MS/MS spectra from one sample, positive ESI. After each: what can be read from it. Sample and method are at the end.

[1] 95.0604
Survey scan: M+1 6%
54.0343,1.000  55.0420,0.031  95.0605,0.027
Composition C5H7N2+; not identified further. Eluted at 318 s. Collision energy 53.

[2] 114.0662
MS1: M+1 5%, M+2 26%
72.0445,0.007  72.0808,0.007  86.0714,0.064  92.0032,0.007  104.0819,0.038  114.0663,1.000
Main product ions: 86.0714 C3H8N3+, 72.0445 C3H6NO+. Composition C4H8N3O+; not identified further. Eluted at 318 s. Collision energy 53.
Structure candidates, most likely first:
  Creatinine, Cn1cc(O)nc1N as [M+H]+ (0.14)
  Creatine, CN(CC(=O)O)C(=N)N as [M+H-H2O]+ (0.12)
  something else (0.74)

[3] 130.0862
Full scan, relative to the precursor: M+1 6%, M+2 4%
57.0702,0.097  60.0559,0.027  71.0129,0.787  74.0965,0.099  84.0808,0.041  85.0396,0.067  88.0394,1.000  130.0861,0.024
Assigned ions: 88.0394 C3H6NO2+, 84.0808 C5H10N+, 74.0965 C4H12N+, 71.0129 C3H3O2+, 57.0702 C4H9+. Ion C6H12NO2+, likely [M+H]+ of C6H11NO2; structure open. Eluted at 319 s. Collision energy 53.
Structure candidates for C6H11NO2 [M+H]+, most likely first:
  CC(C)NC(=O)C=CO (in silico) (0.09)
  3-propoxyprop-2-enamide, CCCOC=CC(N)=O (0.03)
  3-hydroxy-N-propylprop-2-enamide, CCCNC(=O)C=CO (0.03)
  something else (0.85)

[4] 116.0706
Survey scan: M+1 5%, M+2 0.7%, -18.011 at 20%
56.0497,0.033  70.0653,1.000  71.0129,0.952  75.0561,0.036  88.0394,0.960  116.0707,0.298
Assigned ions: 88.0394 C3H6NO2+, 71.0129 C3H3O2+, 70.0653 C4H8N+. Ion C5H10NO2+, likely [M+H]+ of C5H9NO2; structure open. Eluted at 322 s. Collision energy 53.

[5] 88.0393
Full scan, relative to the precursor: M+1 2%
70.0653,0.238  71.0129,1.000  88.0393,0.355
Composition C3H6NO2+; not identified further. Eluted at 322 s. Collision energy 53.

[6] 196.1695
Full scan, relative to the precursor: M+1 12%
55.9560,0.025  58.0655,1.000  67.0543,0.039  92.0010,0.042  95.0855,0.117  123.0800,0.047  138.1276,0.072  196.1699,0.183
Fragments: 95.0855 C7H11+, 58.0655 C3H8N+. Composition C12H22NO+; not identified further. Eluted at 322 s. Collision energy 53.

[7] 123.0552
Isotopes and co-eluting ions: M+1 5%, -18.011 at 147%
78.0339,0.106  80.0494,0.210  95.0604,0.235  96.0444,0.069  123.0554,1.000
Fragments: 96.0444 C5H6NO+, 95.0604 C5H7N2+, 80.0494 C5H6N+, 78.0339 C5H4N+. Ion C6H7N2O+, likely [M+H]+ of C6H6N2O; structure open. Eluted at 325 s. Collision energy 53.
Structure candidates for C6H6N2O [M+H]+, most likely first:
  Nicotinamide, NC(=O)c1cccnc1 (0.05)
  2-amino-4-iminocyclohexa-2,5-dien-1-one, N=C1C=CC(=O)C(N)=C1 (0.05)
  Isonicotinamide, NC(=O)c1ccncc1 (0.05)
  4,5-dihydro-1H-pyrrolo[3,4-b]pyrrol-6-one, O=C1NCc2cc[nH]c21 (0.03)
  something else (0.82)

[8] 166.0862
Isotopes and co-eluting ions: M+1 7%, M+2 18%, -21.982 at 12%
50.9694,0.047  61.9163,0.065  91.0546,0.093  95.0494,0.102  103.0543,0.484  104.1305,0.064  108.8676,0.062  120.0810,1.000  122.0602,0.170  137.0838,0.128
Assigned ions: 120.0810 C8H10N+, 103.0543 C8H7+. [M+H]+ of C9H11NO2: Phenylalanine, NC(Cc1ccccc1)C(=O)O. Eluted at 325 s. Collision energy 53.
Structure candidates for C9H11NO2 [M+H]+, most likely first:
  Phenylalanine, NC(Cc1ccccc1)C(=O)O (0.92)
  something else (0.08)

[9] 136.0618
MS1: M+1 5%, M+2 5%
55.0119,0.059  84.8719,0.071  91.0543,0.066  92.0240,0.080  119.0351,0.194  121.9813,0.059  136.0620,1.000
Fragment formulas: 119.0351 C5H3N4+, 92.0240 C4H2N3+. Composition C5H6N5+; not identified further. Eluted at 325 s. Collision energy 53.

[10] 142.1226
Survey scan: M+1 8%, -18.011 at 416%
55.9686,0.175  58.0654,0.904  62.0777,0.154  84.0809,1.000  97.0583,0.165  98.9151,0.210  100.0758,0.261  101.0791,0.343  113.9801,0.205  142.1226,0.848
Main product ions: 100.0758 C5H10NO+, 84.0809 C5H10N+, 58.0654 C3H8N+. Composition C8H16NO+; not identified further. Eluted at 325 s. Collision energy 53.
Structure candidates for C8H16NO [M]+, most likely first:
  dimethyl-(2-oxopropyl)-prop-2-enylazanium, C=CC[N+](C)(C)CC(C)=O (0.27)
  2-acetyl-1,1-dimethylpyrrolidin-1-ium, CC(=O)C1CCC[N+]1(C)C (0.09)
  something else (0.64)

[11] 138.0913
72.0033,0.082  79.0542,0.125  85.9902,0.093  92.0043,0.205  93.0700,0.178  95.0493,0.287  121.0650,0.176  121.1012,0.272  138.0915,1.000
Fragments: 95.0493 C6H7O+, 93.0700 C7H9+. Composition C8H12NO+; not identified further. Eluted at 325 s. Collision energy 53.

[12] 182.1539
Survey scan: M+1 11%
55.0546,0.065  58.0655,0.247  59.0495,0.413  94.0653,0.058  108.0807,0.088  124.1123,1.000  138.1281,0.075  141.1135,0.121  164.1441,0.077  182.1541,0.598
Composition C11H20NO+; not identified further. Eluted at 328 s. Collision energy 53.

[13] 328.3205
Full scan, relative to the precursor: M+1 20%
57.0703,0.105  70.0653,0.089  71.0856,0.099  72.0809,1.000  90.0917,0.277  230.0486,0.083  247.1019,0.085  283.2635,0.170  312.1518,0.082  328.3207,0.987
Ion C20H42NO2+, likely [M+H]+ of C20H41NO2; structure open. Eluted at 328 s. Collision energy 53.
Structure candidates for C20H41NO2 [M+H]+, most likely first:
  2-(dimethylamino)ethyl hexadecanoate, CCCCCCCCCCCCCCCC(=O)OCCN(C)C (0.16)
  1-(dimethylamino)ethyl hexadecanoate, CCCCCCCCCCCCCCCC(=O)OC(C)N(C)C (0.09)
  something else (0.75)

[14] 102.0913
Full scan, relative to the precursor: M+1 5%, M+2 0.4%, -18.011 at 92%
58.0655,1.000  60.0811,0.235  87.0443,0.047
Fragments: 60.0811 C3H10N+, 58.0655 C3H8N+. Composition C5H12NO+; not identified further. Eluted at 329 s. Collision energy 53.

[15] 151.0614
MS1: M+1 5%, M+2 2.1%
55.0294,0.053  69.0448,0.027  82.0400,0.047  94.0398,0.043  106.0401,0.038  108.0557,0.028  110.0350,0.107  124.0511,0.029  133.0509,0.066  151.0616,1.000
Fragment formulas: 133.0509 C6H5N4+, 110.0350 C4H4N3O+, 55.0294 C2H3N2+. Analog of Hypoxanthine (O=c1[nH]cnc2[nH]cnc12); mass difference +14.0157, +CH2. So [M+H]+ of C6H6N4O. The formula is firmer than the structure. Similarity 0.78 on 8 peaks. Eluted at 331 s. Collision energy 53.

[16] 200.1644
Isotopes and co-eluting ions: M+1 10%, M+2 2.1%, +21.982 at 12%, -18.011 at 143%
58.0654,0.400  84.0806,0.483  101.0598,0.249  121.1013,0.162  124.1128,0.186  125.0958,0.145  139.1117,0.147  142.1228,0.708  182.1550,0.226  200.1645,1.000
Fragment formulas: 142.1228 C8H16NO+, 101.0598 C5H9O2+, 84.0806 C5H10N+, 58.0654 C3H8N+. Tentative composition C11H22NO2+. Eluted at 332 s. Collision energy 53.

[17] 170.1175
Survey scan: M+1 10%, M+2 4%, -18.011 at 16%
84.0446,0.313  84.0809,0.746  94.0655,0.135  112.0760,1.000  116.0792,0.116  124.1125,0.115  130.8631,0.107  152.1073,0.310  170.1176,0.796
Peaks explained: 152.1073 C9H14NO+, 112.0760 C6H10NO+, 84.0809 C5H10N+, 84.0446 C4H6NO+. Composition C9H16NO2+; not identified further. Eluted at 334 s. Collision energy 53.

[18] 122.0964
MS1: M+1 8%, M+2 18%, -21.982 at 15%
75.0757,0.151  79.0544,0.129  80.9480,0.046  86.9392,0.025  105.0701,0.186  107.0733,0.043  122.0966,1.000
Assigned ions: 105.0701 C8H9+, 79.0544 C6H7+. Composition C8H12N+; not identified further. Eluted at 337 s. Collision energy 53.

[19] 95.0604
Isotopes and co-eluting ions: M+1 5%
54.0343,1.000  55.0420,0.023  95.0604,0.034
Composition C5H7N2+; not identified further. Eluted at 341 s. Collision energy 53.

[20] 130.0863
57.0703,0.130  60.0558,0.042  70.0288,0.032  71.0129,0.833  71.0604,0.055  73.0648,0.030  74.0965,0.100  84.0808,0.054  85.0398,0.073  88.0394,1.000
Peaks explained: 88.0394 C3H6NO2+, 74.0965 C4H12N+, 71.0129 C3H3O2+, 57.0703 C4H9+. Ion C6H12NO2+, likely [M+H]+ of C6H11NO2; structure open. Eluted at 341 s. Collision energy 53.
Structure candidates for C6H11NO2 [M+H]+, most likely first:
  CC(C)NC(=O)C=CO (in silico) (0.09)
  3-propoxyprop-2-enamide, CCCOC=CC(N)=O (0.03)
  3-hydroxy-N-propylprop-2-enamide, CCCNC(=O)C=CO (0.03)
  something else (0.85)

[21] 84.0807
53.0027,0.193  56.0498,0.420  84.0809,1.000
Composition C5H10N+; not identified further. Eluted at 344 s. Collision energy 53.
Structure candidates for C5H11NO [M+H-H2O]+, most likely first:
  Isovaleramide, CC(C)CC(N)=O (0.20)
  N-Butylformamide, CCCCNC=O (0.05)
  something else (0.75)

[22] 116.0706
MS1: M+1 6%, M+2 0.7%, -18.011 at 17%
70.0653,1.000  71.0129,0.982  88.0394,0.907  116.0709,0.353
Assigned ions: 88.0394 C3H6NO2+, 71.0129 C3H3O2+, 70.0653 C4H8N+. Ion C5H10NO2+, likely [M+H]+ of C5H9NO2; structure open. Eluted at 344 s. Collision energy 53.

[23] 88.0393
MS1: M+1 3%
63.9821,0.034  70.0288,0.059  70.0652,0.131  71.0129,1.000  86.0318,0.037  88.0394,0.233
Peaks explained: 71.0129 C3H3O2+, 70.0288 C3H4NO+. Composition C3H6NO2+; not identified further. Eluted at 345 s. Collision energy 53.

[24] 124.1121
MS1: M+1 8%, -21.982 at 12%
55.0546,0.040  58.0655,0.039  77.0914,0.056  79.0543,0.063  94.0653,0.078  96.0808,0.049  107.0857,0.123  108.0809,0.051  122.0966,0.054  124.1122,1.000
Peaks explained: 107.0857 C8H11+, 94.0653 C6H8N+, 79.0543 C6H7+. Composition C8H14N+; not identified further. Eluted at 347 s. Collision energy 53.

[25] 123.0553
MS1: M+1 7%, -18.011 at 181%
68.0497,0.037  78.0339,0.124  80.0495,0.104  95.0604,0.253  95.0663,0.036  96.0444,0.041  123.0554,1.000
Fragments: 96.0444 C5H6NO+, 95.0604 C5H7N2+, 80.0495 C5H6N+, 78.0339 C5H4N+. Ion C6H7N2O+, likely [M+H]+ of C6H6N2O; structure open. Eluted at 347 s. Collision energy 53.
Structure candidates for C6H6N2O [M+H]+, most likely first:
  Nicotinamide, NC(=O)c1cccnc1 (0.05)
  2-amino-4-iminocyclohexa-2,5-dien-1-one, N=C1C=CC(=O)C(N)=C1 (0.05)
  Isonicotinamide, NC(=O)c1ccncc1 (0.05)
  4,5-dihydro-1H-pyrrolo[3,4-b]pyrrol-6-one, O=C1NCc2cc[nH]c21 (0.03)
  something else (0.82)

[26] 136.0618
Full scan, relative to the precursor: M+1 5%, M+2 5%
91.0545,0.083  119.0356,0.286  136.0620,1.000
Composition C5H6N5+; not identified further. Eluted at 347 s. Collision energy 53.

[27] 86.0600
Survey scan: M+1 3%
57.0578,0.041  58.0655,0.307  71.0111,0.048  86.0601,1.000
Composition C4H8NO+; not identified further. Eluted at 348 s. Collision energy 53.
Structure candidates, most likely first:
  1,3-dimethylaziridin-2-one, CC1C(=O)N1C as [M+H]+ (0.16)
  3-ethylaziridin-2-one, CCC1NC1=O as [M+H]+ (0.05)
  1,1-dimethylaziridin-1-ium-2-one, C[N+]1(C)CC1=O as [M]+ (0.03)
  something else (0.76)

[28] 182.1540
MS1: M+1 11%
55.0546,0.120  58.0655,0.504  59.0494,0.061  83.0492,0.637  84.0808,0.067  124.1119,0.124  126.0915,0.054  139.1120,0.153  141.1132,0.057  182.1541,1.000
Fragment formulas: 83.0492 C5H7O+, 58.0655 C3H8N+. Composition C11H20NO+; not identified further. Eluted at 350 s. Collision energy 53.

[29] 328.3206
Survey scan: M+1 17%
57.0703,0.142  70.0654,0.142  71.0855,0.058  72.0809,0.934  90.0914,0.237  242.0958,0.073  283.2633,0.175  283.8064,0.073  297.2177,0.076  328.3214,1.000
Assigned ions: 90.0914 C4H12NO+, 72.0809 C4H10N+. Ion C20H42NO2+, likely [M+H]+ of C20H41NO2; structure open. Likely class: Fatty Acyls. Eluted at 351 s. Collision energy 53.
Structure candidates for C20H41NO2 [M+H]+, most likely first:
  2-(dimethylamino)ethyl hexadecanoate, CCCCCCCCCCCCCCCC(=O)OCCN(C)C (0.16)
  1-(dimethylamino)ethyl hexadecanoate, CCCCCCCCCCCCCCCC(=O)OC(C)N(C)C (0.09)
  something else (0.75)

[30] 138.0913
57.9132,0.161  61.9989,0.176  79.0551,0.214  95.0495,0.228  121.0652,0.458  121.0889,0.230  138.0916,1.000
Fragment formulas: 121.0652 C8H9O+, 95.0495 C6H7O+, 79.0551 C6H7+. Ion C8H12NO+, likely [M+H]+ of C8H11NO; structure open. Eluted at 351 s. Collision energy 53.
Structure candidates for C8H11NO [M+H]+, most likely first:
  m-Tyramine, NCCc1cccc(O)c1 (0.18)
  2-Phenylglycinol, NC(CO)c1ccccc1 (0.03)
  something else (0.79)

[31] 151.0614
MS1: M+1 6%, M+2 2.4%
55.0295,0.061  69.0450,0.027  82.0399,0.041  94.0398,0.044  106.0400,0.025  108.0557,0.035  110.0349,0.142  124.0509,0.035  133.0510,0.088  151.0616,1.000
Assigned ions: 133.0510 C6H5N4+, 110.0349 C4H4N3O+, 55.0295 C2H3N2+. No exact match. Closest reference: Hypoxanthine, O=c1[nH]cnc2[nH]cnc12 ([M+H]+ 137.0458), shifted by +14.0157 (+CH2). So [M+H]+ of C6H6N4O. Treat the relationship as a lead only. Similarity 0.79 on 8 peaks. Eluted at 353 s. Collision energy 53.

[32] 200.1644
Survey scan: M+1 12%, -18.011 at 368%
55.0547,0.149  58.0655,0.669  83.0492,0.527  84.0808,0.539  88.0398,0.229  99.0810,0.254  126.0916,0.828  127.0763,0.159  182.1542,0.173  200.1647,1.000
Assigned ions: 126.0916 C7H12NO+, 84.0808 C5H10N+, 83.0492 C5H7O+, 58.0655 C3H8N+. Composition C11H22NO2+; not identified further. Eluted at 354 s. Collision energy 53.

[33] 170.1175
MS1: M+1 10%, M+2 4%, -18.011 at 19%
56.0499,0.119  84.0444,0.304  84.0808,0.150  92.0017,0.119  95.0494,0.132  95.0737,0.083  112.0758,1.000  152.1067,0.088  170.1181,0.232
Peaks explained: 112.0758 C6H10NO+, 84.0444 C4H6NO+. Ion C9H16NO2+, likely [M+H]+ of C9H15NO2; structure open. Eluted at 357 s. Collision energy 53.
Structure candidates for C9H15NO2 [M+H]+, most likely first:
  C=CC1NCC2OC(C)(C)OC12 (0.06)
  4,4-dimethyl-3,5-dioxa-8-azatricyclo[5.2.1.02,6]decane, CC1(C)OC2C3CNC(C3)C2O1 (0.04)
  something else (0.90)

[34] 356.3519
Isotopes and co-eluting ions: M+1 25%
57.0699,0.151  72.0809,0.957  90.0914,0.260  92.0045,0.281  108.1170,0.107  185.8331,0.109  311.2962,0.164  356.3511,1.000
Fragments: 90.0914 C4H12NO+, 72.0809 C4H10N+, 57.0699 C4H9+. Ion C22H46NO2+, likely [M+H]+ of C22H45NO2; structure open. Eluted at 361 s. Collision energy 53.
Structure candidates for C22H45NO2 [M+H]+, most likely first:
  2-(dimethylamino)ethyl octadecanoate, CCCCCCCCCCCCCCCCCC(=O)OCCN(C)C (0.28)
  1-(dimethylamino)ethyl octadecanoate, CCCCCCCCCCCCCCCCCC(=O)OC(C)N(C)C (0.04)
  something else (0.68)

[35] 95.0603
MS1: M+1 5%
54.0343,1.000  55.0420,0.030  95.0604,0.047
Composition C5H7N2+; not identified further. Eluted at 363 s. Collision energy 53.

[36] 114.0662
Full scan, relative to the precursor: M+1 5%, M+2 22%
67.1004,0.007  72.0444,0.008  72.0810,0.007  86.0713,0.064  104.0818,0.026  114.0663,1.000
Peaks explained: 86.0713 C3H8N3+, 72.0444 C3H6NO+. Ion C4H8N3O+, likely [M+H]+ of C4H7N3O; structure open. Eluted at 363 s. Collision energy 53.
Structure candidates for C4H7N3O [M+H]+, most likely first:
  Creatinine, Cn1cc(O)nc1N (0.18)
  something else (0.82)

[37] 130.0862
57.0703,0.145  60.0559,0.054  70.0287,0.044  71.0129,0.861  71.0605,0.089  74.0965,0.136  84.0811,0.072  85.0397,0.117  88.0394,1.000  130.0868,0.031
Fragments: 88.0394 C3H6NO2+, 84.0811 C5H10N+, 74.0965 C4H12N+, 71.0129 C3H3O2+, 70.0287 C3H4NO+, 57.0703 C4H9+. Ion C6H12NO2+, likely [M+H]+ of C6H11NO2; structure open. Eluted at 364 s. Collision energy 53.
Structure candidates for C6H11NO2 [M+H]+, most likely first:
  CC(C)NC(=O)C=CO (in silico) (0.09)
  3-propoxyprop-2-enamide, CCCOC=CC(N)=O (0.03)
  3-hydroxy-N-propylprop-2-enamide, CCCNC(=O)C=CO (0.03)
  something else (0.85)

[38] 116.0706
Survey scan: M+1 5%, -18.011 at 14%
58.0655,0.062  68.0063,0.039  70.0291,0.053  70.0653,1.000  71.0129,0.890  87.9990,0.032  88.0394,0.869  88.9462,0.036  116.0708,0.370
Assigned ions: 88.0394 C3H6NO2+, 71.0129 C3H3O2+, 70.0653 C4H8N+, 58.0655 C3H8N+. Ion C5H10NO2+, likely [M+H]+ of C5H9NO2; structure open. Eluted at 367 s. Collision energy 53.

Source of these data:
Acquired on: Thermo Q Exactive Orbitrap
Sample metadata: run type: blank
Project: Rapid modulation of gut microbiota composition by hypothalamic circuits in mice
